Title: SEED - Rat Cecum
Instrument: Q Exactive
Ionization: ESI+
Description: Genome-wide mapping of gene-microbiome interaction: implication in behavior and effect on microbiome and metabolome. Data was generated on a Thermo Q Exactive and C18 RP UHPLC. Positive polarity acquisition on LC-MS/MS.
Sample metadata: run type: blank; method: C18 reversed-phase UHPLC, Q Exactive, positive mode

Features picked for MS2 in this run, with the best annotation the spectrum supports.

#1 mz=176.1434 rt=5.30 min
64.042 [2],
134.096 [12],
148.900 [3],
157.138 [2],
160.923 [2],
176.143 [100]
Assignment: The ion is C12H18N+.
Annotated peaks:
m/z 134.096 C9H12N+ (C3H6 lost)
m/z 176.143 C12H18N+ (precursor)

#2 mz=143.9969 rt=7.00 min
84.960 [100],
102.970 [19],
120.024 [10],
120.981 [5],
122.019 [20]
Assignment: No annotation.

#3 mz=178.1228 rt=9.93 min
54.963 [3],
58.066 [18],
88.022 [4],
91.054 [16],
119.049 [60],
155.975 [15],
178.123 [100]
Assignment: The ion is C11H16NO+.
Annotated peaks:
m/z 58.066 C3H8N+
m/z 91.054 C7H7+ (C4H9NO lost)
m/z 119.049 C8H7O+ (C3H9N lost)
m/z 178.123 C11H16NO+ (precursor)
Chance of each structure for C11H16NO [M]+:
(3-formylphenyl)methyl-trimethylazanium, C[N+](C)(C)Cc1cccc(C=O)c1, p=0.18
(2-formylphenyl)methyl-trimethylazanium, C[N+](C)(C)Cc1ccccc1C=O, p=0.18
trimethyl(phenacyl)azanium, C[N+](C)(C)CC(=O)c1ccccc1, p=0.16
(4-formylphenyl)methyl-trimethylazanium, C[N+](C)(C)Cc1ccc(C=O)cc1, p=0.04
not listed, p=0.44

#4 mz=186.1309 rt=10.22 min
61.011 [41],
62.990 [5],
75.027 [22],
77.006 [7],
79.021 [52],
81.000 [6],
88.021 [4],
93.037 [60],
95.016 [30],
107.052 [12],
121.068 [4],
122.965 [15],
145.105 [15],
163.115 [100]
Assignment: No confident match or formula.

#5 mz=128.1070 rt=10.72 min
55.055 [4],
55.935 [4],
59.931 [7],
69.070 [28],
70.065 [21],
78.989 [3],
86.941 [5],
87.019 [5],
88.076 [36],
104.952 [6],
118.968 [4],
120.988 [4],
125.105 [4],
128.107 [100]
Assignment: The ion is C7H14NO+.
Annotated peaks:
m/z 55.055 C4H7+ (C3H7NO lost)
m/z 69.070 C5H9+ (C2H5NO lost)
m/z 70.065 C4H8N+ (C3H6O lost)
m/z 88.076 C4H10NO+ (C3H4 lost)
m/z 128.107 C7H14NO+ (precursor)

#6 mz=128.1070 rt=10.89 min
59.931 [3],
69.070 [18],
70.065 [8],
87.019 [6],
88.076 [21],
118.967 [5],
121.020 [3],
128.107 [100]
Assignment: The ion is C7H14NO+.
Annotated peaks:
m/z 69.070 C5H9+ (C2H5NO lost)
m/z 70.065 C4H8N+ (C3H6O lost)
m/z 88.076 C4H10NO+ (C3H4 lost)
m/z 128.107 C7H14NO+ (precursor)

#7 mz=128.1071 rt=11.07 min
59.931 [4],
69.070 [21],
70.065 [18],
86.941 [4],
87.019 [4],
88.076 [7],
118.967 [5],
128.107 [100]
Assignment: The ion is C7H14NO+.
Annotated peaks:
m/z 69.070 C5H9+ (C2H5NO lost)
m/z 70.065 C4H8N+ (C3H6O lost)
m/z 88.076 C4H10NO+ (C3H4 lost)
m/z 128.107 C7H14NO+ (precursor)

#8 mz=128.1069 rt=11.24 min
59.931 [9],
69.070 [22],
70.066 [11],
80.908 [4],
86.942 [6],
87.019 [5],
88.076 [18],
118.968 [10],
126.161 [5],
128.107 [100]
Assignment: The ion is C7H14NO+.
Annotated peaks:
m/z 69.070 C5H9+ (C2H5NO lost)
m/z 70.066 C4H8N+ (C3H6O lost)
m/z 88.076 C4H10NO+ (C3H4 lost)
m/z 128.107 C7H14NO+ (precursor)

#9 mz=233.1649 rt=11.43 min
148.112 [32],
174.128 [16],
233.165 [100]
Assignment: C14H21N2O+; most likely C14H20N2O as [M+H]+. No structure assigned. Class: Carboxylic acids and derivatives.
Annotated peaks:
m/z 148.112 C10H14N+ (C4H7NO lost)
m/z 174.128 C12H16N+ (C2H5NO lost)
m/z 233.165 C14H21N2O+ (precursor)

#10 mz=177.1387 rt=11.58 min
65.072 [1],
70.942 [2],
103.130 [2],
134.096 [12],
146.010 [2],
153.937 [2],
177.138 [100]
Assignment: C11H17N2+; most likely C11H16N2 as [M+H]+. No structure assigned.
Annotated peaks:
m/z 134.096 C9H12N+ (C2H5N lost)
m/z 177.138 C11H17N2+ (precursor)
Chance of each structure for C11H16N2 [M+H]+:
1-(3-Methylphenyl)piperazine, Cc1cccc(N2CCNCC2)c1, p=0.06
Ortho-Methylphenylpiperazine, Cc1ccccc1N1CCNCC1, p=0.06
1-(4-methylphenyl)piperazine, Cc1ccc(N2CCNCC2)cc1, p=0.04
not listed, p=0.84

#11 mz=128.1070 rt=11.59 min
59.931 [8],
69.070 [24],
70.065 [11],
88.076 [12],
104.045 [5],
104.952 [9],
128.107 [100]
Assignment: The ion is C7H14NO+.
Annotated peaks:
m/z 69.070 C5H9+ (C2H5NO lost)
m/z 70.065 C4H8N+ (C3H6O lost)
m/z 88.076 C4H10NO+ (C3H4 lost)
m/z 128.107 C7H14NO+ (precursor)

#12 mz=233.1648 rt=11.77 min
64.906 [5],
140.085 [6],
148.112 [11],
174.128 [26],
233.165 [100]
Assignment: C14H21N2O+; most likely C14H20N2O as [M+H]+. No structure assigned.
Annotated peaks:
m/z 148.112 C10H14N+ (C4H7NO lost)
m/z 174.128 C12H16N+ (C2H5NO lost)
m/z 233.165 C14H21N2O+ (precursor)
Chance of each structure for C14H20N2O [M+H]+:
N-[(4-phenylpiperidin-4-yl)methyl]acetamide, CC(=O)NCC1(c2ccccc2)CCNCC1, p=0.13
not listed, p=0.87

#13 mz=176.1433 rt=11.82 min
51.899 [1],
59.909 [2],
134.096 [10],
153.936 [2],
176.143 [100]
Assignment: The ion is C12H18N+.
Annotated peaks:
m/z 134.096 C9H12N+ (C3H6 lost)
m/z 176.143 C12H18N+ (precursor)

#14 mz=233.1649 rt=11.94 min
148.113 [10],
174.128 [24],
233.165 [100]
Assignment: C14H21N2O+; most likely C14H20N2O as [M+H]+. No structure assigned.
Annotated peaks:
m/z 148.113 C10H14N+ (C4H7NO lost)
m/z 174.128 C12H16N+ (C2H5NO lost)
m/z 233.165 C14H21N2O+ (precursor)

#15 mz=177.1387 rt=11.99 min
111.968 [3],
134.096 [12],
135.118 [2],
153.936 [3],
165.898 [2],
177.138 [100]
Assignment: C11H17N2+; most likely C11H16N2 as [M+H]+. No structure assigned.
Annotated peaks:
m/z 134.096 C9H12N+ (C2H5N lost)
m/z 177.138 C11H17N2+ (precursor)
Chance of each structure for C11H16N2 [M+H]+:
1-(3-Methylphenyl)piperazine, Cc1cccc(N2CCNCC2)c1, p=0.28
not listed, p=0.72
